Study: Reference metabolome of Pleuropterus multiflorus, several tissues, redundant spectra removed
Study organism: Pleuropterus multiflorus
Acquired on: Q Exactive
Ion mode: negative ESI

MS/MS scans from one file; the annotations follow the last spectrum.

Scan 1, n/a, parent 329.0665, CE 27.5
329.066   100 <C17H13O7- (precursor)> | 259.061   35 <C14H11O5-> | 287.056   10 <C15H11O6-> | 273.077   6 <C15H13O5-> | 171.045   5 <C11H7O2-> | 93.034   5 <C6H5O-> | 165.019   5 <C8H5O4-> | 243.030   4 <C13H7O5-> | 167.035   4 <C8H7O4-> | 209.009   4 <C9H5O6-> | 241.050   4 | 59.014   4 <C2H3O2-> | 235.025   4 <C11H7O6-> | 153.019   3 <C7H5O4-> | 119.050   2 <C8H7O-> | 258.052   2 | 207.029   2 | 83.014   2 <C4H3O2-> | 260.064   2 | 178.998   2 | 230.058   2 | 181.014   2 <C8H5O5-> | 183.029   2 <C8H7O5-> | 314.042   2 | 179.035   1 <C9H7O4-> | 166.026   1 | 111.009   1 | 301.071   1 | 137.024   1 | 123.045   1 | 107.014   1 | 182.021   1 | 243.066   1 | 138.032   1 | 195.029   1 | 241.098   1
Scan 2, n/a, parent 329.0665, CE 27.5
219.030   100 <C11H7O5-> | 109.029   29 <C6H5O2-> | 202.998   19 | 329.066   14 <C17H13O7- (precursor)> | 177.019   9 <C9H5O4-> | 220.033   5 | 213.150   4 | 201.019   3 | 159.009   2
Scan 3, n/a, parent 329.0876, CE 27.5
182.022   100 <C8H6O5-•> | 183.030   81 <C8H7O5-> | 329.088   67 <C14H17O9- (precursor)> | 165.019   7 <C8H5O4-> | 181.014   6 <C8H5O5-> | 137.024   5 <C7H5O3-> | 184.033   3 | 141.020   3 | 165.990   3 | 139.004   2 | 153.019   2
Scan 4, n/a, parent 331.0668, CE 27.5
241.035   100 <C10H9O7-> | 223.025   74 <C10H7O6-> | 195.030   54 <C9H7O5-> | 331.067   51 <C13H15O10- (precursor)> | 167.035   39 <C8H7O4-> | 183.030   28 <C8H7O5-> | 211.025   24 <C9H7O6-> | 141.019   22 <C6H5O4-> | 151.040   12 <C8H7O3-> | 313.057   10 <C13H13O9-> | 125.024   8 <C6H5O3-> | 253.036   8 <C11H9O7-> | 83.014   8 <C4H3O2-> | 179.036   7 <C9H7O4-> | 242.039   5 | 137.025   5 <C7H5O3-> | 169.014   5 <C7H5O5-> | 224.028   4 | 59.014   4 | 151.004   4 | 153.019   4 | 165.019   4 | 71.014   4 | 225.041   3 | 123.045   3 | 113.024   3 | 181.014   3 | 209.009   3 | 295.045   3 | 97.030   3 | 109.029   2 | 168.039   2 | 196.033   2 | 99.009   2 | 111.008   2
Scan 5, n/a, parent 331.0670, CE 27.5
241.035   100 <C10H9O7-> | 223.025   71 <C10H7O6-> | 195.030   53 <C9H7O5-> | 331.067   45 <C13H15O10- (precursor)> | 167.035   41 <C8H7O4-> | 183.030   30 <C8H7O5-> | 211.025   23 <C9H7O6-> | 169.014   22 <C7H5O5-> | 141.019   20 <C6H5O4-> | 125.024   19 <C6H5O3-> | 59.014   19 <C2H3O2-> | 107.087   15 <C8H11-> | 89.024   12 <C3H5O3-> | 151.040   12 <C8H7O3-> | 71.014   12 <C3H3O2-> | 83.014   10 <C4H3O2-> | 313.056   9 | 179.035   7 <C9H7O4-> | 113.024   7 <C5H5O3-> | 119.035   6 <C4H7O4-> | 253.035   6 <C11H9O7-> | 101.024   6 <C4H5O3-> | 242.039   5 | 137.024   5 <C7H5O3-> | 153.019   5 <C7H5O4-> | 151.003   4 | 224.028   4 | 165.019   4 | 225.040   3 | 85.030   3 | 99.009   3 | 181.014   3 | 109.030   3 | 197.045   3 | 209.009   3 | 97.030   3
Scan 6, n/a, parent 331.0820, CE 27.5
331.082   100 <C17H15O7- (precursor)> | 167.035   97 <C8H7O4-> | 203.071   43 <C12H11O3-> | 83.014   41 <C4H3O2-> | 123.045   29 <C7H7O2-> | 119.050   27 <C8H7O-> | 287.093   17 <C16H15O5-> | 125.024   16 <C6H5O3-> | 159.081   16 <C11H11O-> | 161.061   15 <C10H9O2-> | 93.035   12 <C6H5O-> | 133.066   9 <C9H9O-> | 243.102   9 | 81.034   8 <C5H5O-> | 201.092   8 <C13H13O2-> | 245.081   7 <C14H13O4-> | 185.060   6 | 149.060   6 <C9H9O2-> | 145.029   6 <C9H5O2-> | 289.072   6 <C15H13O6-> | 227.071   5 <C14H11O3-> | 271.060   5 | 143.050   4 <C10H7O-> | 225.093   4 <C15H13O2-> | 57.034   4 | 204.074   4 | 157.065   4 | 168.038   3 | 229.050   3 | 59.014   2 | 168.006   2 | 163.040   2
Scan 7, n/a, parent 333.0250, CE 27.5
289.035   100 <C14H9O7-> | 125.024   23 | 135.045   17 | 151.004   13 | 83.014   10 <C4H3O2-> | 290.039   9 | 175.040   8 | 65.003   8 <C4HO-> | 333.025   7 <C15H9O9- (precursor)> | 107.014   7 | 137.025   7 <C7H5O3-> | 109.030   6 | 203.035   6 <C11H7O4-> | 159.045   6 | 57.034   6 | 215.035   5 <C12H7O4-> | 243.030   5 <C13H7O5-> | 271.024   5 | 227.036   4 <C13H7O4-> | 93.035   4 | 78.959   4 | 177.019   4 | 165.019   4 | 217.050   4 | 161.025   4 | 131.050   3 | 63.024   3 | 177.055   3 | 95.014   3 | 133.029   3 | 152.996   3 | 245.045   3 | 199.040   3 | 179.035   2 | 59.014   2 | 171.045   2
Scan 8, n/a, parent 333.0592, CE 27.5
333.059   100 <C9H18O11P- (precursor)> | 78.959   81 <O3P-> | 152.996   72 <C3H6O5P-> | 241.012   38 <C6H10O8P-> | 96.970   15 <H2O4P-> | 171.006   9 <C3H8O6P-> | 259.022   2
Scan 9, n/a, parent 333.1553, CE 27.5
155.108   100 <C9H15O2-> | 291.145   80 <C13H23O7-> | 333.155   41 <C15H25O8- (precursor)> | 217.108   40 <C10H17O5-> | 59.014   38 <C2H3O2-> | 171.103   24 <C9H15O3-> | 273.134   23 <C13H21O6-> | 199.097   22 <C10H15O4-> | 137.097   13 <C9H13O-> | 292.147   5 | 182.022   5 | 156.111   4 | 181.087   3 | 125.024   2 | 218.111   2
Scan 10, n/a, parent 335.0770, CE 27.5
135.045   100 <C8H7O2-> | 179.035   81 <C9H7O4-> | 335.077   27 <C16H15O8- (precursor)> | 161.024   23 <C9H5O3-> | 93.035   12 <C6H5O-> | 133.030   8 <C8H5O2-> | 61.988   7 | 137.024   6 <C7H5O3-> | 134.037   5 | 180.038   4 | 111.045   3 | 136.049   3 | 155.035   2 | 109.029   2 | 151.003   2 | 153.019   2 | 173.046   2
Scan 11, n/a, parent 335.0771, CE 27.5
179.035   100 <C9H7O4-> | 135.045   92 <C8H7O2-> | 93.035   37 <C6H5O-> | 111.045   19 <C6H7O2-> | 155.035   15 <C7H7O4-> | 137.024   12 <C7H5O3-> | 161.024   12 <C9H5O3-> | 335.077   10 <C16H15O8- (precursor)> | 134.037   8 | 133.030   7 <C8H5O2-> | 83.050   6 <C5H7O-> | 180.038   5 | 136.048   4 | 71.014   2 | 178.027   2 | 81.035   2 | 173.045   2
Scan 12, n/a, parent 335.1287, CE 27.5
335.129   100 <C21H19O4- (precursor)> | 291.066   67 <C18H11O4-> | 292.070   8 | 305.082   5 <C19H13O4-> | 306.089   3 | 279.066   3 <C17H11O4-> | 277.087   2 | 267.068   2 | 254.058   1

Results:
1 (329.0665): Likely formula C17H14O7 ([M-H]-, ion C17H13O7-). (p = 0.99).
Ranked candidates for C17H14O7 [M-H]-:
- CC(=O)c1c(O)c(O)c2c(c1O)C(c1ccc(O)cc1)CC(=O)O2 (in silico), p=0.19
- none of these, p=0.81
2 (329.0665): Composition C17H13O7-; not identified further.
3 (329.0876): Likely formula C14H18O9 ([M-H]-, ion C14H17O9-). Class: Organooxygen compounds. (p = 0.99).
Ranked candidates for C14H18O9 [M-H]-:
- CC(=O)c1c(OC2OC(C)C(O)C(O)C2O)cc(O)c(O)c1O (in silico), p=0.08
- CC(=O)c1c(O)cc(O)c(OC2OC(C)C(O)C(O)C2O)c1O (in silico), p=0.03
- none of these, p=0.89
4 (331.0668): Likely formula C13H16O10 ([M-H]-, ion C13H15O10-).
5 (331.0670): Likely formula C13H16O10 ([M-H]-, ion C13H15O10-). Class: Organooxygen compounds.
6 (331.0820): Likely formula C17H16O7 ([M-H]-, ion C17H15O7-).
7 (333.0250): Likely formula C15H10O9 ([M-H]-, ion C15H9O9-).
Ranked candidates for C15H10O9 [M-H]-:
- O=C(O)CC1OC(=O)C=C1c1c(O)c2c(O)cc(O)cc2oc1=O, p=0.11
- O=C(O)CC1OC(=O)C=C1c1oc2cc(O)cc(O)c2c(=O)c1O, p=0.06
- none of these, p=0.83
8 (333.0592): Likely formula C9H19O11P ([M-H]-, ion C9H18O11P-). Class: Glycerophospholipids.
Ranked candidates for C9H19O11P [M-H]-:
- Glycerylphosphoinositol, O=P(O)(OCC(O)CO)OC1C(O)C(O)C(O)C(O)C1O, p=0.49
- O=P(O)(OCC(O)CO)OC1OC(CO)C(O)C(O)C1O, p=0.07
- O=P(O)(OC(CO)CO)OC1C(O)C(O)C(O)C(O)C1O (in silico), p=0.03
- none of these, p=0.41
9 (333.1553): Composition C15H25O8-; not identified further.
10 (335.0770): Likely formula C16H16O8 ([M-H]-, ion C16H15O8-). Class: Cinnamic acids and derivatives. (p = 1.00).
Ranked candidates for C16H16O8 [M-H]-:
- Dattelic acid, O=C(C=Cc1ccc(O)c(O)c1)OC1CC(C(=O)O)=CC(O)C1O, p=0.30
- O=C(C=Cc1ccc(O)c(O)c1)OC12CC(O)C(O)C(C1)OC2=O, p=0.10
- 3-Caffeoylquinic acid lactone, O=C(C=Cc1ccc(O)c(O)c1)OC1CC2(O)CC(OC2=O)C1O, p=0.05
- 4-o-caffeoylshikimic acid, O=C(C=Cc1ccc(O)c(O)c1)OC1C(O)C=C(C(=O)O)CC1O, p=0.05
- O=C(C=Cc1ccc(O)c(O)c1)OC1CC2(O)CC(O)C1OC2=O, p=0.04
- none of these, p=0.46
11 (335.0771): Likely formula C16H16O8 ([M-H]-, ion C16H15O8-). Class: Cinnamic acids and derivatives. (p = 0.99).
Ranked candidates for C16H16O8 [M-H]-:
- Dattelic acid, O=C(C=Cc1ccc(O)c(O)c1)OC1CC(C(=O)O)=CC(O)C1O, p=0.30
- O=C(C=Cc1ccc(O)c(O)c1)OC12CC(O)C(O)C(C1)OC2=O, p=0.10
- 3-Caffeoylquinic acid lactone, O=C(C=Cc1ccc(O)c(O)c1)OC1CC2(O)CC(OC2=O)C1O, p=0.05
- 4-o-caffeoylshikimic acid, O=C(C=Cc1ccc(O)c(O)c1)OC1C(O)C=C(C(=O)O)CC1O, p=0.05
- O=C(C=Cc1ccc(O)c(O)c1)OC1CC2(O)CC(O)C1OC2=O, p=0.04
- none of these, p=0.46
12 (335.1287): Likely formula C21H20O4 ([M-H]-, ion C21H19O4-). (p = 0.98)
